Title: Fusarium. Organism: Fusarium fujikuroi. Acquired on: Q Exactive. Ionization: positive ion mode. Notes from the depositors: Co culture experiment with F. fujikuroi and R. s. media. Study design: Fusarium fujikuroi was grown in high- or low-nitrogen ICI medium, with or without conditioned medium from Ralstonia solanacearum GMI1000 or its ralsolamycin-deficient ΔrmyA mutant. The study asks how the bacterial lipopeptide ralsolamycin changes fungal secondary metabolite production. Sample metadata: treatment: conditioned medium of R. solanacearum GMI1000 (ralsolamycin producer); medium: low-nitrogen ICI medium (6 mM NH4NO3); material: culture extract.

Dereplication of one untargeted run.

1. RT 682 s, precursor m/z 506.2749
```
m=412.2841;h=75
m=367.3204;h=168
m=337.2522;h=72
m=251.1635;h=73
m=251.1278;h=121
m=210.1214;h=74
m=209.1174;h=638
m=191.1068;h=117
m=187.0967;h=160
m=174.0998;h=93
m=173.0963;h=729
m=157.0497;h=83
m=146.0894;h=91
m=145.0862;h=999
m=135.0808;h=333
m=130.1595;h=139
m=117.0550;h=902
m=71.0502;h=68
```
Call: Ion C27H40NO8+, likely [M+NH4]+ of C27H36O8; structure open. Likely class: Benzene and substituted derivatives. Estimated probability 0.97.
Annotated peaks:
- 71.0502: C4H7O+
- 117.0550: C5H9O3+
- 135.0808: C9H11O+
- 145.0862: C7H13O3+
- 157.0497: C7H9O4+
- 173.0963: C12H13O+
- 187.0967: C9H15O4+
- 191.1068: C12H15O2+
- 209.1174: C12H17O3+
- 251.1278: C14H19O4+
- 337.2522: C24H33O+ loss of C3H7NO7

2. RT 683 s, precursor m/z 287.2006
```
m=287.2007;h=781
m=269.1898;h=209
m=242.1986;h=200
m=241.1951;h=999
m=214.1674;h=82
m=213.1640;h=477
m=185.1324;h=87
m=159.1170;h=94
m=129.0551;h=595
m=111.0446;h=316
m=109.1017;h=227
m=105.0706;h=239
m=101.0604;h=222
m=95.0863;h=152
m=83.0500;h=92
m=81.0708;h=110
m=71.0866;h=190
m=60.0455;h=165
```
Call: The ion is C19H27O2+. Estimated probability 1.00.
Annotated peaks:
- 71.0866: C5H11+
- 81.0708: C6H9+
- 83.0500: C5H7O+
- 95.0863: C7H11+ loss of C12H16O2
- 101.0604: C5H9O2+ loss of C14H18
- 105.0706: C8H9+ loss of C11H18O2
- 109.1017: C8H13+ loss of C11H14O2
- 111.0446: C6H7O2+ loss of C13H20
- 159.1170: C12H15+ loss of C7H12O2
- 185.1324: C14H17+ loss of C5H10O2
- 213.1640: C16H21+ loss of C3H6O2
- 241.1951: C18H25+ loss of CH2O2
- 269.1898: C19H25O+ loss of H2O
- 287.2007: C19H27O2+ precursor

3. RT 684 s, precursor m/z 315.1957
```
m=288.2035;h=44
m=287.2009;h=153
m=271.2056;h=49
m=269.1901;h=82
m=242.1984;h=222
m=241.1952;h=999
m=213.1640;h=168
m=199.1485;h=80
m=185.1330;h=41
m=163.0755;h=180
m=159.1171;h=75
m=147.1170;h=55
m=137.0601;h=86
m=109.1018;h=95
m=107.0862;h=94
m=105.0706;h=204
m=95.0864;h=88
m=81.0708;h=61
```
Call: The ion is C20H27O3+. Estimated probability 1.00.
Annotated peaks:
- 81.0708: C6H9+
- 95.0864: C7H11+
- 105.0706: C8H9+
- 107.0862: C8H11+
- 109.1018: C8H13+
- 137.0601: C8H9O2+ loss of C12H18O
- 147.1170: C11H15+ loss of C9H12O3
- 159.1171: C12H15+ loss of C8H12O3
- 163.0755: C10H11O2+ loss of C10H16O
- 185.1330: C14H17+ loss of C6H10O3
- 199.1485: C15H19+ loss of C5H8O3
- 213.1640: C16H21+ loss of C4H6O3
- 241.1952: C18H25+ loss of C2H2O3
- 269.1901: C19H25O+ loss of CH2O2
- 271.2056: C19H27O+ loss of CO2
- 287.2009: C19H27O2+ loss of CO

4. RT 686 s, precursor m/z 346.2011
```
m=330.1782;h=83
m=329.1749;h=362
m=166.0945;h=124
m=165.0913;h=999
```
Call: The ion is C20H28NO4+. Estimated probability 1.00.
Annotated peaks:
- 165.0913: C10H13O2+ loss of C10H15NO2
- 329.1749: C20H25O4+ loss of NH3

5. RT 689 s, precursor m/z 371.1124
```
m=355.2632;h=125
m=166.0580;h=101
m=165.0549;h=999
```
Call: The ion is C20H19O7+. Estimated probability 0.93.
Annotated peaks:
- 165.0549: C9H9O3+
